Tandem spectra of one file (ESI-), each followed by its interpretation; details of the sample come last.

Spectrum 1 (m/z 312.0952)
300.996;2 292.784;1 266.090;8 264.879;2 134.046;100(C5H4N5-)
Assignment: The ion is C11H14N5O6-. Confidence 1.00. Eluted at 3.7 min. CE 40.

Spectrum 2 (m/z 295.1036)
295.103;100(precursor) 179.057;1 161.047;1 158.979;1 149.046;1 143.035;1 131.036;1 119.034;14(C4H7O4-) 113.023;10(C5H5O3-) 101.023;14(C4H5O3-) 95.014;2(C5H3O2-) 89.023;26(C3H5O3-) 87.008;1 85.028;3(C4H5O2-) 83.013;1 72.992;1 71.013;17(C3H3O2-) 59.013;38(C2H3O2-) 58.005;1 57.033;1
Assignment: Likely formula C11H20O9 ([M-H]-, ion C11H19O9-). Confidence 0.99. Eluted at 3.7 min. CE 40.

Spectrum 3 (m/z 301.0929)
138.032;52(C7H6O3-•) 137.142;36 131.978;41 123.008;100 101.982;37
Assignment: The ion is C13H17O8-. Confidence 0.93. Eluted at 3.7 min. CE 40.
Chance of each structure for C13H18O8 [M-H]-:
- Tachioside, COc1cc(OC2OC(CO)C(O)C(O)C2O)ccc1O, p=0.18
- COc1ccc(O)c(OC2OC(CO)C(O)C(O)C2O)c1, p=0.08
- Methoxybenzenediol + O-Hex, COc1cc(O)ccc1OC1OC(CO)C(O)C(O)C1O, p=0.04
- salirepin, OCc1cc(O)ccc1OC1OC(CO)C(O)C(O)C1O, p=0.03
- something else, p=0.67

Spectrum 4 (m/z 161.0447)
161.045;100(precursor) 143.034;46(C6H7O4-) 132.980;9 132.918;1 131.034;10(C5H7O4-) 129.019;1 125.024;1 120.991;1 117.055;23(C5H9O3-) 115.039;14(C5H7O3-) 113.024;2(C5H5O3-) 104.985;4 103.040;1 101.023;3(C4H5O3-) 99.044;18(C5H7O2-) 97.028;4(C5H5O2-) 89.023;6(C3H5O3-) 87.008;1 85.028;13(C4H5O2-) 83.013;4(C4H3O2-) 81.033;3(C5H5O-) 73.028;16(C3H5O2-) 72.992;1 71.049;16(C4H7O-) 71.013;10(C3H3O2-) 69.034;1 59.013;16(C2H3O2-) 57.033;3(C3H5O-)
Assignment: The ion is C6H9O5-. Class: Fatty Acyls. Confidence 1.00. Eluted at 3.8 min. CE 40.

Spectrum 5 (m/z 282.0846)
282.084;43(precursor) 260.776;1 217.221;8 150.041;100(C5H4N5O-) 133.014;24 126.031;3(C4H4N3O2-) 108.019;5(C4H2N3O-) 107.036;3(C4H3N4-)
Assignment: Guanosine, C10H13N5O5, [M-H]-, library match (level 2). SMILES Oc1nc(=N)[nH]c2c1ncn2C1OC(CO)C(O)C1O. Eluted at 3.8 min. CE 40.

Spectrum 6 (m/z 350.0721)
311.969;10 300.982;13 282.084;57 254.048;9 231.104;9 219.185;10 150.041;100(C5H4N5O-) 144.045;9(C9H6NO-) 133.015;13 130.087;10
Assignment: The ion is C11H13N5NaO7-. Class: Purine nucleosides. Another ion of the same compound would help confirm this. Confidence 0.95. Eluted at 3.8 min. CE 40.

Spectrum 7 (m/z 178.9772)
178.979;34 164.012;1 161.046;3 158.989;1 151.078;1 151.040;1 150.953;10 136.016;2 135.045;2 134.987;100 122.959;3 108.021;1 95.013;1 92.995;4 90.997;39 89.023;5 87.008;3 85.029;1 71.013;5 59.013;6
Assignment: No annotation. Eluted at 3.8 min. CE 40.

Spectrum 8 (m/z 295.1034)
295.103;100(precursor) 271.147;4 215.946;23 215.919;16 176.981;4 119.035;13(C4H7O4-) 113.024;7(C5H5O3-) 101.024;15(C4H5O3-) 92.030;4 89.997;3 89.023;24(C3H5O3-) 87.008;4(C3H3O3-) 85.029;5(C4H5O2-) 71.013;19(C3H3O2-) 59.013;38(C2H3O2-)
Assignment: Likely formula C11H20O9 ([M-H]-, ion C11H19O9-). Confidence 0.95. Eluted at 3.8 min. CE 40.

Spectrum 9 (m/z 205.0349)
205.034;31(precursor) 187.027;8 176.973;5 176.909;3 161.004;4 160.969;3 160.914;2 158.950;10 147.067;2 145.052;2 143.035;3 140.997;7 125.023;100(C6H5O3-) 120.991;11 117.014;3 117.002;12 115.081;2 111.009;3 101.023;20(C4H5O3-) 99.044;15(C5H7O2-) 92.995;7 87.908;2 87.008;31(C3H3O3-) 81.034;3 75.008;2 71.049;15(C4H7O-) 59.013;2
Assignment: The ion is C7H9O7-. Class: Carboxylic acids and derivatives. Confidence 1.00. Eluted at 3.9 min. CE 40.

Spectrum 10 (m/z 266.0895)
266.089;87(precursor) 237.995;12 219.984;11 219.847;12 178.142;6 176.058;13(C9H8N2O2-•) 150.041;100(C5H4N5O-) 133.014;27 130.087;11 122.894;7 108.020;7(C4H2N3O-) 107.035;6 92.920;6 76.096;5 50.020;5
Assignment: Likely formula C10H13N5O4 ([M-H]-, ion C10H12N5O4-). Confidence 0.97. Eluted at 3.9 min. CE 40.
Chance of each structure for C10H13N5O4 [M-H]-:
- 2'-Deoxyguanosine, N=c1nc(O)c2ncn(C3CC(O)C(CO)O3)c2[nH]1, p=0.20
- Nc1nc(=O)c2ncn(C3OC(CO)CC3O)c2[nH]1, p=0.03
- Nc1nc2nn(C3CC(O)C(CO)O3)cc2c(=O)[nH]1, p=0.03
- something else, p=0.74

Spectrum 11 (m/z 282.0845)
282.084;42(precursor) 213.780;1 213.755;10 150.070;1 150.041;100(C5H4N5O-) 133.015;25 126.030;3(C4H4N3O2-) 108.019;6(C4H2N3O-) 107.035;3
Assignment: Level 2: Guanosine | C10H13N5O5 | [M-H]- | N=c1nc(O)c2ncn(C3OC(CO)C(O)C3O)c2[nH]1. Eluted at 4.0 min. CE 40.

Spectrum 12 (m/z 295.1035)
295.103;100(precursor) 158.979;13 119.034;12(C4H7O4-) 113.024;12(C5H5O3-) 101.024;11(C4H5O3-) 89.024;18(C3H5O3-) 89.018;5 71.013;13(C3H3O2-) 59.013;25(C2H3O2-) 52.896;5
Assignment: The ion is C11H19O9-. Confidence 1.00. Eluted at 4.0 min. CE 40.

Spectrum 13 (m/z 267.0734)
267.072;61(precursor) 214.897;25 214.871;5 201.229;2 151.046;2 151.027;6 150.043;2 135.030;100(C5H3N4O-) 108.019;2
Assignment: The ion is C10H11N4O5-. Confidence 1.00. Eluted at 4.3 min. CE 40.

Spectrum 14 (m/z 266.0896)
266.090;92(precursor) 219.845;19 216.797;3 176.060;12 150.041;100(C5H4N5O-) 133.045;4 133.014;21 108.020;7(C4H2N3O-) 107.036;5(C4H3N4-)
Assignment: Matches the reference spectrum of 2'-Deoxyguanosine. Formula C10H13N5O4, ion [M-H]-, structure OC1CC(n2cnc3c(O)nc(=N)[nH]c32)OC1CO. (Purine nucleosides). Eluted at 4.3 min. CE 40.

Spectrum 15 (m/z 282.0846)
282.085;37(precursor) 215.795;22 200.935;2 155.861;2 150.041;100(C5H4N5O-) 133.014;22 126.031;4(C4H4N3O2-) 108.020;5(C4H2N3O-) 107.036;3(C4H3N4-)
Assignment: Guanosine, C10H13N5O5, [M-H]-, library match (level 2). SMILES N=c1nc(O)c2ncn(C3OC(CO)C(O)C3O)c2[nH]1 A positional isomer or stereoisomer could give the same spectrum. Belongs to Nucleosides, nucleotides, and analogues / Purine nucleosides. Eluted at 4.3 min. CE 40.

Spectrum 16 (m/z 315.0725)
315.072;100(precursor) 300.996;11 153.019;30(C7H5O4-) 152.010;60(C7H4O4-•) 128.059;6 117.018;6(C4H5O4-) 109.029;21(C6H5O2-) 108.021;72(C6H4O2-•) 90.069;7 53.014;6 50.983;6
Assignment: Likely formula C13H16O9 ([M-H]-, ion C13H15O9-). Class: Organooxygen compounds. Confidence 0.98. Eluted at 4.3 min. CE 40.
Chance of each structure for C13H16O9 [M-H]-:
- gentisic acid 5-O-beta-glucoside, O=C(O)c1cc(OC2OC(CO)C(O)C(O)C2O)ccc1O, p=0.15
- Protocatechuic acid 4-O-beta-glucoside, O=C(O)c1ccc(OC2OC(CO)C(O)C(O)C2O)c(O)c1, p=0.04
- 2,3-dihydroxybenzoic acid 3-O-glucoside, O=C(O)c1cccc(OC2OC(CO)C(O)C(O)C2O)c1O, p=0.03
- 2,5-dihydroxybenzoic acid 2-O-glucoside, O=C(O)c1cc(O)ccc1OC1OC(CO)C(O)C(O)C1O, p=0.03
- something else, p=0.75

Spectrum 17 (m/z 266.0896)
266.089;81(precursor) 219.844;11 214.955;28 176.057;12(C7H6N5O-) 150.041;100(C5H4N5O-) 133.014;20 126.031;3 108.019;10(C4H2N3O-) 107.036;3(C4H3N4-) 106.847;2 101.941;2 59.013;2(C2H3O2-)
Assignment: [M-H]- of 2'-Deoxyguanosine (C10H13N5O4); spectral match. n1c(O)c2ncn(C3CC(O)C(CO)O3)c2[nH]c1=N. Compound class: Nucleosides, nucleotides, and analogues > Purine nucleosides. Eluted at 4.4 min. CE 40.

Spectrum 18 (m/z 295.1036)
295.103;100(precursor) 226.969;4 164.928;7 158.980;12 135.008;4 130.984;8 120.862;4 119.035;12(C4H7O4-) 113.024;8(C5H5O3-) 101.024;14(C4H5O3-) 95.013;4(C5H3O2-) 89.023;25(C3H5O3-) 75.036;3 71.013;11(C3H3O2-) 59.013;32(C2H3O2-)
Assignment: The ion is C11H19O9-. Confidence 1.00. Eluted at 4.5 min. CE 40.

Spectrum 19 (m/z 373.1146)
373.113;69(precursor) 355.172;12 327.117;23 301.005;18 300.970;17 250.066;44 249.064;23 215.142;60 215.116;35 211.063;34 193.053;10 153.019;16(C7H5O4-) 151.039;85(C8H7O3-) 149.060;100(C9H9O2-) 136.016;54(C7H4O3-•) 134.036;63(C8H6O2-•) 123.028;11(C3H7O5-) 122.025;22 113.024;23(C5H5O3-) 71.013;13(C3H3O2-) 59.013;37(C2H3O2-)
Assignment: The ion is C16H21O10-. Confidence 1.00. Eluted at 4.8 min. CE 40.

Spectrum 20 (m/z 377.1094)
331.102;100(C14H19O9-) 309.116;67 301.003;17 300.967;9 229.030;8 217.121;7 190.179;6 169.052;22 168.044;60 161.046;15 153.018;64(C7H5O4-) 146.083;23 139.003;7 113.024;11(C5H5O3-) 101.024;9(C4H5O3-) 89.024;8(C3H5O3-) 79.040;6(C2H7O3-) 71.013;6(C3H3O2-) 59.013;20(C2H3O2-)
Assignment: The ion is C15H21O11-. Confidence 0.99. Eluted at 4.8 min. CE 40.

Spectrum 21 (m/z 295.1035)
295.103;100(precursor) 179.058;1 161.046;1 149.046;1 143.035;1 131.035;1 119.034;14(C4H7O4-) 113.023;9(C5H5O3-) 101.023;12(C4H5O3-) 95.013;2(C5H3O2-) 89.023;26(C3H5O3-) 87.008;1 85.028;3(C4H5O2-) 83.013;1 72.992;1 71.013;17(C3H3O2-) 59.013;39(C2H3O2-) 58.005;1 55.018;1
Assignment: Likely formula C11H20O9 ([M-H]-, ion C11H19O9-). Confidence 0.99. Eluted at 4.9 min. CE 40.

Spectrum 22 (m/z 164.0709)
164.071;83(precursor) 147.044;100(C9H7O2-) 147.016;1 136.931;4 120.045;1 110.060;1 103.054;5(C8H7-) 96.968;1 92.050;1 91.054;2 72.008;24(C2H2NO2-)
Assignment: Best structure, with high confidence: Phenylalanine, NC(Cc1ccccc1)C(=O)O (C9H11NO2, [M-H]-). Confidence 0.97. Eluted at 4.9 min. CE 40.
Chance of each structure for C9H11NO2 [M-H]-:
- Phenylalanine, NC(Cc1ccccc1)C(=O)O, p=0.97
- something else, p=0.03

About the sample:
Source: Triticum aestivum
MS platform: Thermo Q Exactive HF-X Orbitrap
Sample: material: grain; method: negative polarity, C18; extract: 80% methanol; strain: Zhoumai 22; cultivar: ZM22; chromatography: Reversed phase; Thermo Hypersil GOLD C18 (100 x 2.1mm, 1.9um)
Data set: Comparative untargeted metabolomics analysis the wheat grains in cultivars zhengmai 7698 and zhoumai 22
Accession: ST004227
